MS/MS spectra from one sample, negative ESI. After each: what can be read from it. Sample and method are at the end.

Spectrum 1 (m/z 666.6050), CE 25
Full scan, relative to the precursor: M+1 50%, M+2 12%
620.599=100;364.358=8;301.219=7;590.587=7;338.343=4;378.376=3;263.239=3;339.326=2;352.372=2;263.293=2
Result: Ion formula C41H80NO5-; adduct and structure open. Confidence 1.00. tR 793 s.
Peak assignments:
- 620.599 C40H78NO3- (loss of CH2O2)
- 590.587 C39H76NO2- (loss of C2H4O3)
- 364.358 C24H46NO-

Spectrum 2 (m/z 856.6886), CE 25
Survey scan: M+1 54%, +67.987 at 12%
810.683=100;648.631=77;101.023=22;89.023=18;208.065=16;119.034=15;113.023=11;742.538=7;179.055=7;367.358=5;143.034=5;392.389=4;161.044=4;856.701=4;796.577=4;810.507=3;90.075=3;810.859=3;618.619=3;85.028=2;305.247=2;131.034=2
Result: Ion formula C49H94NO10-; adduct and structure open. Confidence 0.99. tR 793 s.
Peak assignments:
- 810.683 C48H92NO8- (loss of CH2O2)
- 648.631 C42H82NO3-
- 392.389 C26H50NO-
- 367.358 C24H47O2-
- 179.055 C6H11O6-
- 119.034 C4H7O4-
- 113.023 C5H5O3-

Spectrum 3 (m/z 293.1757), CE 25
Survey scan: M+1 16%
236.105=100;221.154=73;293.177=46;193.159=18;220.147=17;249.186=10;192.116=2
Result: Ion formula C17H25O4-; adduct and structure open. Confidence 1.00. tR 793 s.
Peak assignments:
- 293.177 C17H25O4- precursor
- 249.186 C16H25O2- (loss of CO2)
- 236.105 C13H16O4-•
- 221.154 C14H21O2- (loss of C3H4O2)
- 220.147 C14H20O2-•
- 193.159 C13H21O-

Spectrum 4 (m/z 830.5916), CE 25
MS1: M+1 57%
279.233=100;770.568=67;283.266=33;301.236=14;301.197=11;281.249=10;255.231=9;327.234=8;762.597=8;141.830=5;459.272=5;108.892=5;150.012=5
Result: Level 3: PC 18:0_18:2 | C44H84NO8P | [M+HCOO]-. Chain lengths come from the fragments; sn-positions and double-bond positions are open. tR 794 s.
Peak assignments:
- 770.568 C43H81NO8P- (loss of C2H4O2)
- 459.272 C20H44O9P-
- 281.249 C18H33O2-
- 279.233 C18H31O2-

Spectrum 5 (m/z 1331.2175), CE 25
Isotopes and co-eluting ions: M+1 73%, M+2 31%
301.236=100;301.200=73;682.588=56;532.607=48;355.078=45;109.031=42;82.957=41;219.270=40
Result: Unknown. tR 795 s.

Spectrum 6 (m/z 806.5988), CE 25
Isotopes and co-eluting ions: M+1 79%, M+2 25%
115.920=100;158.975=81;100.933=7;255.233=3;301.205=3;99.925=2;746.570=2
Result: Not annotated. tR 800 s.

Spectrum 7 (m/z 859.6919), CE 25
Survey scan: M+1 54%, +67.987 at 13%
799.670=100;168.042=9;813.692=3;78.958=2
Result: [M+HCOO]- of SM 42:1;O2, C47H95N2O6P (rule-based lipid annotation). Only the total of carbons and double bonds is known. tR 800 s.
Peak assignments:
- 799.670 C46H92N2O6P- (loss of C2H4O2)
- 168.042 C4H11NO4P-

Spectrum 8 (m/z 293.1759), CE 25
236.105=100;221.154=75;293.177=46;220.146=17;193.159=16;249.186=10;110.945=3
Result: Ion formula C17H25O4-; adduct and structure open. Confidence 1.00. tR 801 s.
Peak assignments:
- 293.177 C17H25O4- precursor
- 249.186 C16H25O2- (loss of CO2)
- 236.105 C13H16O4-•
- 221.154 C14H21O2- (loss of C3H4O2)
- 220.146 C14H20O2-•
- 193.159 C13H21O-

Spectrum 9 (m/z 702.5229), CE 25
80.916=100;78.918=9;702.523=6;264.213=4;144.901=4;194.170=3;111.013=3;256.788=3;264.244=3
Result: No annotation. tR 802 s.

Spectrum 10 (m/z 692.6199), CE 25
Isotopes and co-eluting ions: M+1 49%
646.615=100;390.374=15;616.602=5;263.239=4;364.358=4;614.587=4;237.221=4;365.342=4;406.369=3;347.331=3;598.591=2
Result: Ion formula C43H82NO5-; adduct and structure open. Confidence 1.00. tR 803 s.
Peak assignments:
- 646.615 C42H80NO3- (loss of CH2O2)
- 616.602 C41H78NO2- (loss of C2H4O3)
- 614.587 C41H76NO2- (loss of C2H6O3)
- 390.374 C26H48NO-
- 364.358 C24H46NO-
- 263.239 C18H31O-
- 237.221 C16H29O-

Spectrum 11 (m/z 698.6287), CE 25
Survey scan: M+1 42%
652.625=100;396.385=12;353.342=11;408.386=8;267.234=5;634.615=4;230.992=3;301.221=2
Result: Ion formula C42H84NO6-; adduct and structure open. Class: Sphingolipids. Confidence 1.00. tR 804 s.
Peak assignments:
- 652.625 C41H82NO4- (loss of CH2O2)
- 634.615 C41H80NO3- (loss of CH2O2 + H2O)
- 396.385 C25H50NO2-
- 353.342 C23H45O2-
- 267.234 C17H31O2-

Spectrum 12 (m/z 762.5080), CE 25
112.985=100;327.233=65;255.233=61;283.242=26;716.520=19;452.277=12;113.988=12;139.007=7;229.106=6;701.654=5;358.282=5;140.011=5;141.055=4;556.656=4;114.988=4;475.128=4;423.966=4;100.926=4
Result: Head-group and chain ions give phosphatidylethanolamine: PE 16:0_22:6, C43H74NO8P, [M-H]-. tR 804 s.
Peak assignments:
- 452.277 C21H43NO7P-
- 327.233 C22H31O2-
- 283.242 C21H31-
- 255.233 C16H31O2-
- 141.055 C7H9O3-
- 140.011 C2H7NO4P-

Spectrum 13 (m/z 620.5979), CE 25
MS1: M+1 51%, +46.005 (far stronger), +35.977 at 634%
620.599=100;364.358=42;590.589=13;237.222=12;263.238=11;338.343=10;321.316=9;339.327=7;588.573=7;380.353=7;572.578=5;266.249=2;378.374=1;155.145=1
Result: Tentative: Cer 40:1;O2 (C40H79NO3, [M-H]-). tR 805 s.
Peak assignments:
- 620.599 C40H78NO3- precursor
- 590.589 C39H76NO2- (loss of CH2O)
- 588.573 C39H74NO2- (loss of CH4O)
- 572.578 C39H74NO- (loss of CH4O2)
- 380.353 C24H46NO2-
- 364.358 C24H46NO-
- 339.327 C22H43O2-
- 338.343 C22H44NO-
- 321.316 C22H41O-
- 263.238 C18H31O-
- 237.222 C16H29O-

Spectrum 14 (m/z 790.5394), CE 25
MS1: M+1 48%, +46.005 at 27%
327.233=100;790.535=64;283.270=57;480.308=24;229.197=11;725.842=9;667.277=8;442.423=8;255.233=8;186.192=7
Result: C45H77NO8P-; most likely C45H78NO8P as [M-H]-. No structure assigned. Confidence 0.97. tR 806 s.
Peak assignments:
- 790.535 C45H77NO8P- precursor
- 480.308 C23H47NO7P-
- 327.233 C22H31O2-
- 255.233 C16H31O2-

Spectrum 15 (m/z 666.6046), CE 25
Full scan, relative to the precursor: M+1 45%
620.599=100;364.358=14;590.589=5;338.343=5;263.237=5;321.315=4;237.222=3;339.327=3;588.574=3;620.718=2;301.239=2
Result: Ion formula C41H80NO5-; adduct and structure open. Confidence 1.00. tR 806 s.
Peak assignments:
- 620.599 C40H78NO3- (loss of CH2O2)
- 590.589 C39H76NO2- (loss of C2H4O3)
- 364.358 C24H46NO-
- 338.343 C22H44NO-
- 263.237 C18H31O-

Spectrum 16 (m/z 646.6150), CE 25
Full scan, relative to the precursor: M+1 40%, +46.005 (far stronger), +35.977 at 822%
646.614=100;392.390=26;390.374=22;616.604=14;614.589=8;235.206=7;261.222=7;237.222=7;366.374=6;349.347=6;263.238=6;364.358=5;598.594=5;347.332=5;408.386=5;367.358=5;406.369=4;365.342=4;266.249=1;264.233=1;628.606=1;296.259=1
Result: Ion formula C42H80NO3-; adduct and structure open. Confidence 1.00. tR 806 s.
Peak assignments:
- 646.614 C42H80NO3- precursor
- 616.604 C41H78NO2- (loss of CH2O)
- 614.589 C41H76NO2- (loss of CH4O)
- 598.594 C41H76NO- (loss of CH4O2)
- 406.369 C26H48NO2-
- 392.390 C26H50NO-
- 390.374 C26H48NO-
- 367.358 C24H47O2-
- 366.374 C24H48NO-
- 365.342 C24H45O2-
- 364.358 C24H46NO-
- 349.347 C24H45O-
- 347.332 C24H43O-
- 266.249 C17H32NO-
- 264.233 C17H30NO-
- 263.238 C18H31O-
- 261.222 C18H29O-
- 237.222 C16H29O-
- 235.206 C16H27O-

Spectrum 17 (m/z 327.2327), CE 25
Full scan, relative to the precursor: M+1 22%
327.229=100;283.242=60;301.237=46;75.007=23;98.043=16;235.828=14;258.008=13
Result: Unknown. tR 806 s.

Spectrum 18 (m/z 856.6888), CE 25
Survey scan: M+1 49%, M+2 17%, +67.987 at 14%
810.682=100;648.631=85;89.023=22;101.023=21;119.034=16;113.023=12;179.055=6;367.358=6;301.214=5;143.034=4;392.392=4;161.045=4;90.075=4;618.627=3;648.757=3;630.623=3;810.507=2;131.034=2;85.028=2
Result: Ion formula C49H94NO10-; adduct and structure open. Confidence 0.99. tR 807 s.
Peak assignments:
- 810.682 C48H92NO8- (loss of CH2O2)
- 648.631 C42H82NO3-
- 367.358 C24H47O2-
- 179.055 C6H11O6-
- 143.034 C6H7O4-
- 119.034 C4H7O4-
- 101.023 C4H5O3-

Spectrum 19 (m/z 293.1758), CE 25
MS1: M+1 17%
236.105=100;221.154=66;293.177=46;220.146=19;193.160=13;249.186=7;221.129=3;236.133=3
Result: Ion formula C17H25O4-; adduct and structure open. Confidence 1.00. tR 808 s.
Peak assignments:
- 293.177 C17H25O4- precursor
- 249.186 C16H25O2- (loss of CO2)
- 236.105 C13H16O4-•
- 221.154 C14H21O2- (loss of C3H4O2)
- 220.146 C14H20O2-•
- 193.160 C13H21O-

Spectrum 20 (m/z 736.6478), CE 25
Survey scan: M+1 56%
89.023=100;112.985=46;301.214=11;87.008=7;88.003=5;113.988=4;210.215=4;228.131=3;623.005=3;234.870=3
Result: Not annotated. tR 809 s.

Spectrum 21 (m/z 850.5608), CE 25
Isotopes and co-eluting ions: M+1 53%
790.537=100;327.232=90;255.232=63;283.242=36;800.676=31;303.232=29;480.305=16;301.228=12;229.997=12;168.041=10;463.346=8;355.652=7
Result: PC 16:0_22:6, C46H80NO8P, [M+HCOO]-; phosphatidylcholine by its class-specific fragments. tR 809 s.
Peak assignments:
- 790.537 C45H77NO8P- (loss of C2H4O2)
- 327.232 C22H31O2-
- 303.232 C20H31O2-
- 283.242 C21H31-
- 255.232 C16H31O2-

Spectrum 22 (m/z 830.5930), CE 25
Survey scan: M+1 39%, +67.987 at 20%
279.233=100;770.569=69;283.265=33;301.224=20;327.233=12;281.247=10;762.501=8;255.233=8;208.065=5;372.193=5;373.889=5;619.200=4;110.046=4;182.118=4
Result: Level 3: PC 18:0_18:2 | C44H84NO8P | [M+HCOO]-. tR 809 s.
Peak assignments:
- 770.569 C43H81NO8P- (loss of C2H4O2)
- 372.193 C18H31NO5P-
- 327.233 C22H31O2-
- 281.247 C18H33O2-
- 279.233 C18H31O2-
- 255.233 C16H31O2-
- 110.046 C2H8NO4-

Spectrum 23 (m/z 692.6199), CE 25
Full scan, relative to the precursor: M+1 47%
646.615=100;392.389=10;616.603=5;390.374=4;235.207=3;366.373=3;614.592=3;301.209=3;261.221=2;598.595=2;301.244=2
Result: Ion formula C43H82NO5-; adduct and structure open. Confidence 1.00. tR 810 s.
Peak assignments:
- 646.615 C42H80NO3- (loss of CH2O2)
- 616.603 C41H78NO2- (loss of C2H4O3)
- 392.389 C26H50NO-

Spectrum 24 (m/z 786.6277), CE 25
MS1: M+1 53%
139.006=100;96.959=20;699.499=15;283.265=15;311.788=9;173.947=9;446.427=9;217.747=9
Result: Unassigned. tR 811 s.

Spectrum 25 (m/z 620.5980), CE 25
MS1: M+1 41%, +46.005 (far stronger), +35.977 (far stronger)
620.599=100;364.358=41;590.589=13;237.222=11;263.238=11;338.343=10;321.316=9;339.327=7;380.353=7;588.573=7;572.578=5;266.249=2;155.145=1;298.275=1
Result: Tentative: Cer 40:1;O2 (C40H79NO3, [M-H]-). Only the total of carbons and double bonds is known. tR 812 s.
Peak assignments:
- 620.599 C40H78NO3- precursor
- 590.589 C39H76NO2- (loss of CH2O)
- 588.573 C39H74NO2- (loss of CH4O)
- 572.578 C39H74NO- (loss of CH4O2)
- 380.353 C24H46NO2-
- 364.358 C24H46NO-
- 339.327 C22H43O2-
- 338.343 C22H44NO-
- 321.316 C22H41O-
- 298.275 C18H36NO2-
- 266.249 C17H32NO-
- 263.238 C18H31O-
- 237.222 C16H29O-

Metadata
MS platform: Thermo Q Exactive Plus Orbitrap
Study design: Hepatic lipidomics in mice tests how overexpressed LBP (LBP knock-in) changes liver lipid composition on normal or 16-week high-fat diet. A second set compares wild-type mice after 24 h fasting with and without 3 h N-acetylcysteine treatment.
Sample: run type: pooled QC; method: negative mode, reversed phase C18; material: Liver; chromatography: Reversed phase; ACQUITY UPLC CSH C18 (100 x 2.1mm,1.7um)
Study: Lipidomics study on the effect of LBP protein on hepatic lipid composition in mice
